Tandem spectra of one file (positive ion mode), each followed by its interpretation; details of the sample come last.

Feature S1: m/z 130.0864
{"msms": {"71.8837": 0.043, "74.0969": [0.189, "C4H12N+ loss of C2O2"], "84.0447": [0.243, "C4H6NO+ loss of C2H6O"], "84.0809": [0.563, "C5H10N+ loss of CH2O2"], "87.0443": [0.875, "C4H7O2+ loss of C2H5N"], "112.0759": [1.000, "C6H10NO+ loss of H2O"], "130.0868": [0.448, "C6H12NO2+ (precursor)"]}}
-> Ion C6H12NO2+, likely [M+H]+ of C6H11NO2; structure open. (p = 0.92). Observed at 924 s.

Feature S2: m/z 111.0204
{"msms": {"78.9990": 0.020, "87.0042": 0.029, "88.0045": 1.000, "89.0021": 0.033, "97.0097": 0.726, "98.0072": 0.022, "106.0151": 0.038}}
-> Not annotated. Observed at 930 s.

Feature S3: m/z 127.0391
{"msms": {"71.0496": [0.119, "C4H7O+ loss of C2O2"], "81.0338": [0.145, "C5H5O+ loss of CH2O2"], "84.9599": 0.047, "85.0287": [0.037, "C4H5O2+ loss of C2H2O"], "85.9632": 0.022, "99.0442": [0.167, "C5H7O2+ loss of CO"], "102.9705": 0.019, "109.0286": [0.173, "C6H5O2+ loss of H2O"], "120.9811": 0.019, "127.0392": [1.000, "C6H7O3+ (precursor)"]}}
-> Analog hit: patulin | O=C1C=C2C(=CCOC2O)O1 | [M+H]+ | delta -27.9949 | -CO. Formula C6H6O3, [M+H]+. The formula is firmer than the structure. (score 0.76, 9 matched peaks). Observed at 934 s.

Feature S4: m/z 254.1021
{"msms": {"81.0338": [0.662, "C5H5O+ loss of C7H11NO4"], "108.0447": [0.199, "C6H6NO+ loss of C6H10O4"], "164.0711": [0.206, "C9H10NO2+ loss of C3H6O3"], "176.0710": [0.277, "C10H10NO2+ loss of C2H6O3"], "188.0708": [0.626, "C11H10NO2+ loss of CH6O3"], "190.0863": [0.202, "C11H12NO2+ loss of CH2O2 + H2O"], "206.0817": [0.384, "C11H12NO3+ loss of CH4O2"], "218.0813": [0.316, "C12H12NO3+ loss of 2 H2O"], "236.0919": [0.266, "C12H14NO4+ loss of H2O"], "254.1025": [1.000, "C12H16NO5+ (precursor)"]}}
-> The ion is C12H16NO5+. Another ion of the same compound would help confirm this. (p = 0.97). Observed at 955 s.

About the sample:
Mass spectrometer: Q Exactive
Method: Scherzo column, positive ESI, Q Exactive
Run type: blank
Title: Tomato Endophyte Positive Mode
